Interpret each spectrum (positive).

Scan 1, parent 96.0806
78.034 = 1
79.054 = 42 C6H7+ (NH3 lost)
81.057 = 9
87.004 = 1
94.065 = 1
96.081 = 100 C6H10N+ precursor
Composition C6H10N+; not identified further. Estimated probability 1.00. RT = 60 s

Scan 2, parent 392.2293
84.081 = 3
86.060 = 12 C4H8NO+
86.096 = 100 C5H12N+
87.055 = 3
87.100 = 3
110.071 = 5 C5H8N3+
115.086 = 3
116.107 = 4
120.081 = 52 C8H10N+
129.102 = 6 C6H13N2O+
131.118 = 4
136.076 = 5 C8H10NO+
141.102 = 3
143.081 = 4
143.118 = 21 C7H15N2O+
165.102 = 8 C9H13N2O+
171.077 = 4 C7H11N2O3+
171.113 = 6 C8H15N2O2+
177.102 = 8 C10H13N2O+
183.113 = 10 C9H15N2O2+
200.139 = 7 C9H18N3O2+ (C10H12N2O2 lost)
205.097 = 29 C11H13N2O2+ (C8H17N3O2 lost)
211.108 = 11 C10H15N2O3+ (C9H15N3O lost)
217.097 = 5 C12H13N2O2+ (C7H17N3O2 lost)
228.134 = 41 C10H18N3O3+ (C9H12N2O lost)
234.124 = 11 C12H16N3O2+ (C7H14N2O2 lost)
262.118 = 43 C13H16N3O3+ (C6H14N2O lost)
279.145 = 3
306.676 = 9
307.177 = 3
330.181 = 3
347.208 = 15 C18H27N4O3+ (CH3NO lost)
375.203 = 6 C19H27N4O4+ (NH3 lost)
392.234 = 8
Ion C19H30N5O4+, likely [M+H]+ of C19H29N5O4; structure open. Estimated probability 0.93. RT = 117 s

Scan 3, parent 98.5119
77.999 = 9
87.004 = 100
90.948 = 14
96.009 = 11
Unassigned. RT = 127 s

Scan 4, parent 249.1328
79.962 = 8
83.049 = 11 C5H7O+ (C6H14O5 lost)
86.060 = 8
91.054 = 9 C7H7+ (C4H14O6 lost)
91.912 = 9
97.065 = 12 C6H9O+ (C5H12O5 lost)
105.033 = 11 C7H5O+ (C4H16O5 lost)
111.044 = 100 C6H7O2+ (C5H14O4 lost)
115.075 = 78 C6H11O2+ (C5H10O4 lost)
120.080 = 9
129.055 = 54 C6H9O3+ (C5H12O3 lost)
136.075 = 9
143.070 = 53 C7H11O3+ (C4H10O3 lost)
155.070 = 53 C8H11O3+ (C3H10O3 lost)
161.081 = 53 C7H13O4+ (C4H8O2 lost)
173.081 = 17 C8H13O4+ (C3H8O2 lost)
187.096 = 40 C9H15O4+ (C2H6O2 lost)
198.016 = 10
217.106 = 53 C10H17O5+ (CH4O lost)
219.096 = 9
226.045 = 37
231.112 = 17
232.134 = 13
Ion C11H21O6+, likely [M+H]+ of C11H20O6; structure open. Estimated probability 0.97. RT = 142 s.
Structure candidates for C11H20O6 [M+H]+, most likely first: 6-O-[2-(2-hydroxyethoxy)ethyl] 1-O-methyl hexanedioate, COC(=O)CCCCC(=O)OCCOCCO (in silico): 0.13 | O=C(O)CCCCCC(=O)OCCOCCO (in silico): 0.04 | not listed: 0.83

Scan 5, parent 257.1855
81.070 = 18 C6H9+ (C7H16N2O3 lost)
82.065 = 11 C5H8N+ (C8H17NO3 lost)
84.081 = 11 C5H10N+ (C8H15NO3 lost)
85.065 = 22 C5H9O+ (C8H16N2O2 lost)
86.097 = 24 C5H12N+ (C8H13NO3 lost)
91.054 = 12 C7H7+ (C6H18N2O3 lost)
93.070 = 12 C7H9+ (C6H16N2O3 lost)
95.086 = 20 C7H11+ (C6H14N2O3 lost)
97.065 = 22 C6H9O+ (C7H16N2O2 lost)
102.091 = 16 C5H12NO+ (C8H13NO2 lost)
109.101 = 12 C8H13+ (C5H12N2O3 lost)
110.060 = 52 C6H8NO+ (C7H17NO2 lost)
111.044 = 23 C6H7O2+ (C7H18N2O lost)
111.080 = 60 C7H11O+ (C6H14N2O2 lost)
112.047 = 19
112.076 = 34 C6H10NO+ (C7H15NO2 lost)
112.084 = 14
119.085 = 17 C9H11+ (C4H14N2O3 lost)
121.101 = 20 C9H13+ (C4H12N2O3 lost)
123.080 = 48 C8H11O+ (C5H14N2O2 lost)
125.096 = 12 C8H13O+ (C5H12N2O2 lost)
133.101 = 13 C10H13+ (C3H12N2O3 lost)
138.055 = 14 C7H8NO2+ (C6H17NO lost)
139.075 = 79 C8H11O2+ (C5H14N2O lost)
140.070 = 59 C7H10NO2+ (C6H15NO lost)
145.101 = 11 C11H13+ (C2H12N2O3 lost)
161.133 = 11 C12H17+ (CH8N2O3 lost)
179.143 = 15 C12H19O+ (CH6N2O2 lost)
181.122 = 11 C11H17O2+ (C2H8N2O lost)
194.126 = 12
195.138 = 100 C12H19O2+ (CH6N2O lost)
203.142 = 13
221.152 = 20
240.134 = 17
240.159 = 39 C13H22NO3+ (NH3 lost)
241.143 = 53
Composition C13H25N2O3+; not identified further. Estimated probability 0.93. RT = 168 s

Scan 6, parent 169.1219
79.054 = 6 C6H7+ (C4H10O2 lost)
81.070 = 70 C6H9+ (C4H8O2 lost)
84.960 = 2
85.028 = 9 C4H5O2+ (C6H12 lost)
85.065 = 19 C5H9O+ (C5H8O lost)
86.956 = 12
86.964 = 3
91.054 = 17 C7H7+ (C3H10O2 lost)
93.070 = 100 C7H9+ (C3H8O2 lost)
95.049 = 2
95.085 = 15 C7H11+ (C3H6O2 lost)
98.060 = 5
99.080 = 6 C6H11O+ (C4H6O lost)
104.966 = 2
105.070 = 18 C8H9+ (C2H8O2 lost)
107.085 = 21 C8H11+ (C2H6O2 lost)
109.065 = 33 C7H9O+ (C3H8O lost)
109.101 = 34 C8H13+ (C2H4O2 lost)
111.080 = 26 C7H11O+ (C3H6O lost)
113.060 = 10 C6H9O2+ (C4H8 lost)
123.081 = 12 C8H11O+ (C2H6O lost)
123.117 = 63 C9H15+ (CH2O2 lost)
125.096 = 3
127.075 = 3
128.019 = 2
133.101 = 58 C10H13+ (2 H2O lost)
141.091 = 3
151.086 = 2
151.111 = 33 C10H15O+ (H2O lost)
155.070 = 2
169.120 = 21 C10H17O2+ precursor
Composition C10H17O2+; not identified further. Estimated probability 1.00. RT = 174 s

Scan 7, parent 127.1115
81.070 = 19 C6H9+ (C2H6O lost)
82.065 = 3
84.960 = 21
85.963 = 10
86.060 = 3
99.091 = 3
102.970 = 4
103.973 = 3
107.085 = 3
109.101 = 100 C8H13+ (H2O lost)
120.981 = 3
127.111 = 4 C8H15O+ precursor
Composition C8H15O+; not identified further. Estimated probability 0.99. RT = 186 s

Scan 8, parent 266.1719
87.044 = 24 C4H7O2+ (C9H18NNaO lost)
91.914 = 6
107.086 = 7 C8H11+ (C5H14NNaO3 lost)
225.149 = 26 C13H21O3+ (H4NNa lost)
243.053 = 22
261.064 = 9
266.173 = 100 C13H25NNaO3+ precursor
Ion C13H25NNaO3+, likely [M+Na]+ of C13H25NO3; structure open. This ion alone may not settle the call. Estimated probability 0.92. RT = 206 s

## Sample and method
Organism or sample type: Homo sapiens
Acquired on: Q Exactive
Method: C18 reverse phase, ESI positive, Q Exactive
Extract: methanol-water (1:1)
Material: tooth powder
Clinical group: no disease reported
Study: phase2 1000 teeth
Tags: Teeth, Stains
